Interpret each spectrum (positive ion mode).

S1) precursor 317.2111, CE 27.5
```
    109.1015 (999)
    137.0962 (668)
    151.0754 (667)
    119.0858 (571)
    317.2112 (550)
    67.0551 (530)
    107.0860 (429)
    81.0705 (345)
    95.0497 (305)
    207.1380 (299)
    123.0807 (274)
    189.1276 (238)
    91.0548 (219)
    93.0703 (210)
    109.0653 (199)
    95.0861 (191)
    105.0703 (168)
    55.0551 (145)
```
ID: Likely formula C20H28O3 ([M+H]+, ion C20H29O3+).
Chance of each structure for C20H28O3 [M+H]+: 0.18 hydroxyretinoate, CC(C=CC1=C(C)C(O)CCC1(C)C)=CC=CC(C)=CC(=O)O | 0.07 CC(C=CC1=C(C)C(=O)C(O)CC1(C)C)=CC=CC(C)=CCO | 0.05 CC(C=CC=C(C)C=CC(=O)C1(C)CC(O)CC1(C)C)=CC=O | 0.03 CC(C=CC=C(C)C=CC12OC1(C)CC(O)CC2(C)C)=CC=O (in silico) | 0.67 something else
Fragment ions: m/z 55.0551 C4H7+ | m/z 67.0551 C5H7+ | m/z 81.0705 C6H9+ | m/z 91.0548 C7H7+ | m/z 93.0703 C7H9+ | m/z 95.0497 C6H7O+ | m/z 95.0861 C7H11+ | m/z 105.0703 C8H9+ | m/z 107.0860 C8H11+ | m/z 109.0653 C7H9O+ | m/z 109.1015 C8H13+ | m/z 119.0858 C9H11+ (loss of C11H18O3) | m/z 123.0807 C8H11O+ (loss of C12H18O2) | m/z 137.0962 C9H13O+ (loss of C11H16O2) | m/z 151.0754 C9H11O2+ (loss of C11H18O) | m/z 189.1276 C13H17O+ (loss of C7H12O2) | m/z 207.1380 C13H19O2+ (loss of C7H10O) | m/z 317.2112 C20H29O3+ (precursor)

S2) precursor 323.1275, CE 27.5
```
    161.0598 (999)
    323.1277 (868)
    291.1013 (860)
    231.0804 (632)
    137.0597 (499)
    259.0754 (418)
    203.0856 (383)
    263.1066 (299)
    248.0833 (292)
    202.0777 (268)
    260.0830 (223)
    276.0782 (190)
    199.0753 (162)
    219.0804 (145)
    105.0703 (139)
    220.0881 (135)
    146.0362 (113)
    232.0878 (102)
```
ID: Ion formula C20H19O4+; adduct and structure open.
Fragment ions: m/z 105.0703 C8H9+ | m/z 137.0597 C8H9O2+ (loss of C12H10O2) | m/z 146.0362 C9H6O2+• | m/z 161.0598 C10H9O2+ (loss of C10H10O2) | m/z 199.0753 C13H11O2+ (loss of C7H8O2) | m/z 202.0777 C16H10+• | m/z 203.0856 C16H11+ (loss of C4H8O4) | m/z 219.0804 C16H11O+ (loss of C4H8O3) | m/z 220.0881 C16H12O+• | m/z 231.0804 C17H11O+ (loss of C3H8O3) | m/z 232.0878 C17H12O+• | m/z 248.0833 C17H12O2+• | m/z 259.0754 C18H11O2+ (loss of C2H8O2) | m/z 260.0830 C18H12O2+• | m/z 263.1066 C18H15O2+ (loss of C2H4O2) | m/z 276.0782 C18H12O3+• | m/z 291.1013 C19H15O3+ (loss of CH4O) | m/z 323.1277 C20H19O4+ (precursor)

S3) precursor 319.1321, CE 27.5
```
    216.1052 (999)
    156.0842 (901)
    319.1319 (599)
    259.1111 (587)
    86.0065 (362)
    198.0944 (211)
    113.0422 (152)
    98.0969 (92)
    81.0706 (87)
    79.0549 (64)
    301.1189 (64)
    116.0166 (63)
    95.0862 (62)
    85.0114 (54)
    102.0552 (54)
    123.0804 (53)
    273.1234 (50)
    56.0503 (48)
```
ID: Likely formula C13H22N2O5S ([M+H]+, ion C13H23N2O5S+). Likely class: Carboxylic acids and derivatives.
Fragment ions: m/z 56.0503 C3H6N+ | m/z 79.0549 C6H7+ | m/z 81.0706 C6H9+ | m/z 85.0114 C4H5S+ | m/z 86.0065 C3H4NS+ | m/z 95.0862 C7H11+ | m/z 98.0969 C6H12N+ | m/z 102.0552 C4H8NO2+ | m/z 113.0422 C6H9S+ | m/z 116.0166 C4H6NOS+ | m/z 123.0804 C8H11O+ (loss of C5H12N2O4S) | m/z 156.0842 C8H14NS+ (loss of C5H9NO5) | m/z 198.0944 C10H16NOS+ (loss of C3H7NO4) | m/z 216.1052 C10H18NO2S+ (loss of C3H5NO3) | m/z 259.1111 C11H19N2O3S+ (loss of C2H4O2) | m/z 319.1319 C13H23N2O5S+ (precursor)

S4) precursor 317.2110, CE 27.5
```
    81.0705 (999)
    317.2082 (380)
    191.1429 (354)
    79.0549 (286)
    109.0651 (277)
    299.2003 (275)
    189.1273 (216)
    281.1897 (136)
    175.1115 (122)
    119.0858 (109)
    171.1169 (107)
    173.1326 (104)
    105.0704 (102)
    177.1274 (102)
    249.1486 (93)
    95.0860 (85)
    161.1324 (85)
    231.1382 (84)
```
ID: Ion formula C20H29O3+; adduct and structure open.
Fragment ions: m/z 79.0549 C6H7+ | m/z 81.0705 C6H9+ | m/z 95.0860 C7H11+ | m/z 105.0704 C8H9+ | m/z 109.0651 C7H9O+ | m/z 119.0858 C9H11+ (loss of C11H18O3) | m/z 161.1324 C12H17+ (loss of C8H12O3) | m/z 171.1169 C13H15+ (loss of C7H14O3) | m/z 173.1326 C13H17+ (loss of C7H12O3) | m/z 175.1115 C12H15O+ (loss of C8H14O2) | m/z 177.1274 C12H17O+ (loss of C8H12O2) | m/z 189.1273 C13H17O+ (loss of C7H12O2) | m/z 191.1429 C13H19O+ (loss of C7H10O2) | m/z 231.1382 C15H19O2+ (loss of C5H10O) | m/z 249.1486 C15H21O3+ (loss of C5H8) | m/z 281.1897 C20H25O+ (loss of 2 H2O) | m/z 299.2003 C20H27O2+ (loss of H2O) | m/z 317.2082 C20H29O3+ (precursor)

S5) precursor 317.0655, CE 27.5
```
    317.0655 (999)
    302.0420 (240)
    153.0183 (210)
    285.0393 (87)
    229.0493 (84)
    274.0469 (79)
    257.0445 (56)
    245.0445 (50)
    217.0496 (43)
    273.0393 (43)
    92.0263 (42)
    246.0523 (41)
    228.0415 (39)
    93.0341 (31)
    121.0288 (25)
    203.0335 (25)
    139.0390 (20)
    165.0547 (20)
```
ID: Ion formula C16H13O7+; adduct and structure open. Likely class: Flavonoids.
Fragment ions: m/z 92.0263 C6H4O+• | m/z 93.0341 C6H5O+ | m/z 121.0288 C7H5O2+ (loss of C9H8O5) | m/z 139.0390 C7H7O3+ (loss of C9H6O4) | m/z 153.0183 C7H5O4+ (loss of C9H8O3) | m/z 165.0547 C9H9O3+ (loss of C7H4O4) | m/z 203.0335 C11H7O4+ (loss of C5H6O3) | m/z 217.0496 C12H9O4+ (loss of C4H4O3) | m/z 228.0415 C13H8O4+• | m/z 229.0493 C13H9O4+ (loss of C3H4O3) | m/z 245.0445 C13H9O5+ (loss of C3H4O2) | m/z 246.0523 C13H10O5+• | m/z 257.0445 C14H9O5+ (loss of C2H4O2) | m/z 273.0393 C14H9O6+ (loss of C2H4O) | m/z 274.0469 C14H10O6+• | m/z 285.0393 C15H9O6+ (loss of CH4O) | m/z 302.0420 C15H10O7+• | m/z 317.0655 C16H13O7+ (precursor)

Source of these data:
Study organism: Albizia julibrissin
Acquired on: Q Exactive
Project: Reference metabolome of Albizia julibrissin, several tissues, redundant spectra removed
